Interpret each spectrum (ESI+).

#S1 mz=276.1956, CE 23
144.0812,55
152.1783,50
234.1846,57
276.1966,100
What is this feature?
Ion formula C17H26NO2+; adduct and structure open. It comes off at 24.6 min.

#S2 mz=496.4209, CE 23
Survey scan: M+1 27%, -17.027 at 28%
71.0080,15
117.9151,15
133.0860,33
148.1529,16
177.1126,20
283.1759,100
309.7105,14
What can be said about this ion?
Likely formula C26H54O7 ([M+NH4]+, ion C26H58NO7+). It comes off at 26.9 min.
Possible structures for C26H54O7 [M+NH4]+ (probability): 28% 3,6,9,12,15,18-Hexaoxadotriacontan-1-ol, CCCCCCCCCCCCCCOCCOCCOCCOCCOCCOCCO; 5% CCCCCCCCCCCCC(C)OCCOCCOCCOCCOCCOCCO (in silico); 67% not listed

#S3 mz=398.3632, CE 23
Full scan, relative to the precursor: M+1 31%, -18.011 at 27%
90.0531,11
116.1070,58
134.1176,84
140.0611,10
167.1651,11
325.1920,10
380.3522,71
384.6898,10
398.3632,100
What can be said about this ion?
Likely formula C24H47NO3 ([M+H]+, ion C24H48NO3+). It comes off at 27.4 min.

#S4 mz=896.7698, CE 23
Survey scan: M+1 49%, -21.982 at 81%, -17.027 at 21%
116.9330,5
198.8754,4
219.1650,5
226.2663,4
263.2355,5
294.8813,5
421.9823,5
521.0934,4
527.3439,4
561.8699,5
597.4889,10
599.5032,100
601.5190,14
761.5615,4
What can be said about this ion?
Ion formula C55H103NNaO6+; adduct and structure open. Another ion of the same compound would help confirm this. It comes off at 18.6 min.

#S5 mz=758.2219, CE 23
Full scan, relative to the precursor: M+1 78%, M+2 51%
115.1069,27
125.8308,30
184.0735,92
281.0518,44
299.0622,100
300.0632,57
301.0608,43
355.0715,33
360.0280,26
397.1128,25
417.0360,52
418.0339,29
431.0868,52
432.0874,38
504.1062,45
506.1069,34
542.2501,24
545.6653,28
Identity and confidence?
No annotation. It comes off at 20.4 min.

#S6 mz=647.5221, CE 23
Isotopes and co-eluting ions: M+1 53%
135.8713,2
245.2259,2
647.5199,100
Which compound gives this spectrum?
Ion formula probably C38H72NaO6+. It comes off at 17.1 min.

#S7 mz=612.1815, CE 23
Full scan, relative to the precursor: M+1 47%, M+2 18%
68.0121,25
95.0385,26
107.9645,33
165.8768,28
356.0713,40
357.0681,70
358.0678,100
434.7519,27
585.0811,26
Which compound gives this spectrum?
C26H32FKN7O5S+ fits the precursor and fragments; [M+K]+ of C26H32FN7O5S. Structure not assigned. It comes off at 26.3 min.

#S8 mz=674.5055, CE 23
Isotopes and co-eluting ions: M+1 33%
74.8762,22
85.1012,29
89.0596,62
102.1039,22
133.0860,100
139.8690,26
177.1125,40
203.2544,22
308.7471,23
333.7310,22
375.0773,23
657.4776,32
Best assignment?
Likely formula C33H68O12 ([M+NH4]+, ion C33H72NO12+). It comes off at 26.7 min.
Possible structures for C33H68O12 [M+NH4]+ (probability): 51% CCCCCCCCCCCOCCOCCOCCOCCOCCOCCOCCOCCOCCOCCOCCO; 49% not listed

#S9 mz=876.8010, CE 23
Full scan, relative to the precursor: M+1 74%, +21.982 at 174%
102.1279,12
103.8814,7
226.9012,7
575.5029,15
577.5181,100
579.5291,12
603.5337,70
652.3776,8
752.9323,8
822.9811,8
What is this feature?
Ion formula C55H106NO6+; adduct and structure open. It comes off at 21.5 min.

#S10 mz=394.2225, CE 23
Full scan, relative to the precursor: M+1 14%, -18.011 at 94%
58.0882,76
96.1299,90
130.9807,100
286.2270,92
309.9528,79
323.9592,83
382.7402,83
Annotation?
Not annotated. It comes off at 27.0 min.

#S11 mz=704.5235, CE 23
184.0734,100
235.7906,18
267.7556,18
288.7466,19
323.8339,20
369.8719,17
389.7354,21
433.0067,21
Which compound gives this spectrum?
Level 3: PC 30:1 | C38H74NO8P | [M+H]+. Only the total of carbons and double bonds is known. It comes off at 22.8 min.

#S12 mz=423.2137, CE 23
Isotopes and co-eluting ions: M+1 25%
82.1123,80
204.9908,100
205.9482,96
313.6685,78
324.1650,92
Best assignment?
Unassigned. It comes off at 19.6 min.

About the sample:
Sample origin: Homo sapiens
Instrument: Thermo Orbitrap Exploris 240
Sample: treatment: HCMV infection (TB40/E-GFP); time: 72 hours post infection; material: cultured fibroblast cells; strain: HFF-hTERT fibroblasts; chromatography: Reversed phase; Phenomenex Kinetex C18 (100 x 2.1mm,2.6um)
Project: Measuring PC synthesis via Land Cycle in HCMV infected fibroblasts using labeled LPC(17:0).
